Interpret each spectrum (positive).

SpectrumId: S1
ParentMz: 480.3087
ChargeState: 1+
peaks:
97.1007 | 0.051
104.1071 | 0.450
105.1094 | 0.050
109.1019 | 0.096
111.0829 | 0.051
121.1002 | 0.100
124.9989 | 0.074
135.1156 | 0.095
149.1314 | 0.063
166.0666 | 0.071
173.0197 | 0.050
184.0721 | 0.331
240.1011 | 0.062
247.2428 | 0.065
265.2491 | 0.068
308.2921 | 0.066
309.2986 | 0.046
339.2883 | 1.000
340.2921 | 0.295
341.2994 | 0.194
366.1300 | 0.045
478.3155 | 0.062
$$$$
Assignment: Ion formula C23H47NO7P+; adduct and structure open. Likely class: Glycerophospholipids. tR 392 s.
Peaks: 339.2883 C21H39O3+; 308.2921 C20H38NO+; 247.2428 C18H31+; 184.0721 C5H15NO4P+; 173.0197 C3H10O6P+; 149.1314 C11H17+; 135.1156 C10H15+; 124.9989 C2H6O4P+; 121.1002 C9H13+; 109.1019 C8H13+; 104.1071 C5H14NO+; 97.1007 C7H13+

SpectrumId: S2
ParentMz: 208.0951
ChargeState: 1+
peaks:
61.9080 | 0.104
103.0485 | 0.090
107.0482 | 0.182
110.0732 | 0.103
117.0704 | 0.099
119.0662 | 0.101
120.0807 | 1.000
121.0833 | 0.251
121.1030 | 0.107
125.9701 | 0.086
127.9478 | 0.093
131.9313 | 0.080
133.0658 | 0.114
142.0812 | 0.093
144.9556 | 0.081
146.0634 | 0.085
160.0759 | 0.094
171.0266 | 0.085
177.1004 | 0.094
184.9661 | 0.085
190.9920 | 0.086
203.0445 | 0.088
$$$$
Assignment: Likely formula C11H13NO3 ([M+H]+, ion C11H14NO3+). tR 211 s.
Peaks: 160.0759 C10H10NO+ (CH4O2 lost); 120.0807 C8H10N+ (C3H4O3 lost); 117.0704 C9H9+ (C2H5NO3 lost); 107.0482 C7H7O+
Ranked candidates for C11H13NO3 [M+H]+: N-acetylphenylalanine, CC(=O)NC(Cc1ccccc1)C(=O)O, p=25%; none of these, p=75%

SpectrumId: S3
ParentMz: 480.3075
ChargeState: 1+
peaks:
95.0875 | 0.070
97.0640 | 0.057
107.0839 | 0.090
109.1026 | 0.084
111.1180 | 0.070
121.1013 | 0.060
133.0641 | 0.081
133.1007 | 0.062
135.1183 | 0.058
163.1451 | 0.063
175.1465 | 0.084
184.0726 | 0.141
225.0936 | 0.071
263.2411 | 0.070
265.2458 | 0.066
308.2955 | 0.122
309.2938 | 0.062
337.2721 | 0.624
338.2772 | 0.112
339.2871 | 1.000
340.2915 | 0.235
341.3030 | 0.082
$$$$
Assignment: Ion formula C23H47NO7P+; adduct and structure open. tR 371 s.
Peaks: 341.3030 C21H41O3+; 339.2871 C21H39O3+; 337.2721 C21H37O3+; 308.2955 C20H38NO+; 184.0726 C5H15NO4P+; 175.1465 C13H19+; 133.1007 C10H13+; 133.0641 C9H9O+; 121.1013 C9H13+; 97.0640 C6H9O+

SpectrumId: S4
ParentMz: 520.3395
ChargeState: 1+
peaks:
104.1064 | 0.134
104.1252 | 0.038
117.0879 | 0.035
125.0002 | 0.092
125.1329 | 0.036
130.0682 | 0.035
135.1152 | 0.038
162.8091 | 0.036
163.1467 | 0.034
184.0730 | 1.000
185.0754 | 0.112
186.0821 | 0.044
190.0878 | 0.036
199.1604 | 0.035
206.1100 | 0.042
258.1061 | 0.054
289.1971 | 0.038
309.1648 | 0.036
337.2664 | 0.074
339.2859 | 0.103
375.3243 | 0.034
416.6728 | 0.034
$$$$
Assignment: LPC 18:2, C26H50NO7P, [M+H]+; lysophosphatidylcholine by its class-specific fragments. tR 337 s.
Peaks: 339.2859 C21H39O3+; 184.0730 C5H15NO4P+; 125.0002 C2H6O4P+; 104.1064 C5H14NO+

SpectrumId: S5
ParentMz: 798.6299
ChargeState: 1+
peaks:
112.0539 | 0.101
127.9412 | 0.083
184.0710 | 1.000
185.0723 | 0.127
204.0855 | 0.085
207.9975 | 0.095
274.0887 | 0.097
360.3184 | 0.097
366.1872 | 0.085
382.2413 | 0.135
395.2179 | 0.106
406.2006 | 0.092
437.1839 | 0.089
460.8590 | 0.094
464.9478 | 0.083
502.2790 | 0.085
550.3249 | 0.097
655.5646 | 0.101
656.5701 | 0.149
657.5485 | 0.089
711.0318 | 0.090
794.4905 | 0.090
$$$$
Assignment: ether phosphatidylcholine; PC O-38:3; C46H88NO7P; [M+H]+. tR 322 s.
Peaks: 656.5701 C39H79NO4P+; 655.5646 C43H75O4+; 184.0710 C9H12O4+•

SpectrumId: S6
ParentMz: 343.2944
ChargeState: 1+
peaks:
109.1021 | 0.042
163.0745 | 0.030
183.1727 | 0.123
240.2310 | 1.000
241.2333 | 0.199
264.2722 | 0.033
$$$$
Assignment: Ion formula C19H39N2O3+; adduct and structure open. tR 329 s.
Peaks: 240.2310 C15H30NO+; 183.1727 C12H23O+

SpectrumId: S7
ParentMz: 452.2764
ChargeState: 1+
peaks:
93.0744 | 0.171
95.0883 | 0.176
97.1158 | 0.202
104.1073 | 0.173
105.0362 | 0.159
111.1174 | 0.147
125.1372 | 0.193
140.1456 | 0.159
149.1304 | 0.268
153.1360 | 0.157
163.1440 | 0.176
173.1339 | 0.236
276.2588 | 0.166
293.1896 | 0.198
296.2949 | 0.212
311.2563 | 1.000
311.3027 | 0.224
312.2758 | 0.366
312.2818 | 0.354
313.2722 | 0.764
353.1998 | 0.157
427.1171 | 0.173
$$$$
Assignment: LPE 16:1, C21H42NO7P, [M+H]+; lysophosphatidylethanolamine by its class-specific fragments. tR 367 s.
Peaks: 313.2722 C19H37O3+; 311.2563 C19H35O3+; 296.2949 C19H38NO+; 111.1174 C8H15+

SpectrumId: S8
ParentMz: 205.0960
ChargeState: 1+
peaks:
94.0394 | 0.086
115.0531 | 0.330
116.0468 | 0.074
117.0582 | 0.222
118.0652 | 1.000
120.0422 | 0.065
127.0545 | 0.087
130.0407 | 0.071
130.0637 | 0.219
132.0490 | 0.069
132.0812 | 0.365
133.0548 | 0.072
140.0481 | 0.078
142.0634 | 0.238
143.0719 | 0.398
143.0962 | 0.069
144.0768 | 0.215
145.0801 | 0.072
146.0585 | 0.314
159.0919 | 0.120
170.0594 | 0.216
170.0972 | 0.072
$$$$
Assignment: Level 3: C11H12N2O2 | [M+H]+ | Tryptophan or isomer | NC(Cc1c[nH]c2ccccc12)C(=O)O. tR 61 s.
Peaks: 170.0594 C11H8NO+ (H2O + NH3 lost); 159.0919 C10H11N2+ (CH2O2 lost); 146.0585 C9H8NO+ (C2H5NO lost); 143.0719 C10H9N+•; 142.0634 C10H8N+ (CH5NO2 lost); 140.0481 C10H6N+ (CH7NO2 lost); 132.0812 C9H10N+ (C2H3NO2 lost); 130.0637 C9H8N+ (C2H5NO2 lost); 127.0545 C10H7+ (CH6N2O2 lost); 118.0652 C8H8N+ (C3H5NO2 lost); 115.0531 C9H7+ (C2H6N2O2 lost)

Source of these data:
Sample origin: Homo sapiens
Acquired on: maXis
Study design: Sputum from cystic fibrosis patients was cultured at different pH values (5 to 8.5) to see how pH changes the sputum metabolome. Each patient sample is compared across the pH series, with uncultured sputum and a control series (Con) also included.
Dose: pH 6
Treatment: culture in medium at set pH
Material: cystic fibrosis sputum
Clinical group: cystic fibrosis
Project: WinCF pH Experiment Dec 2015
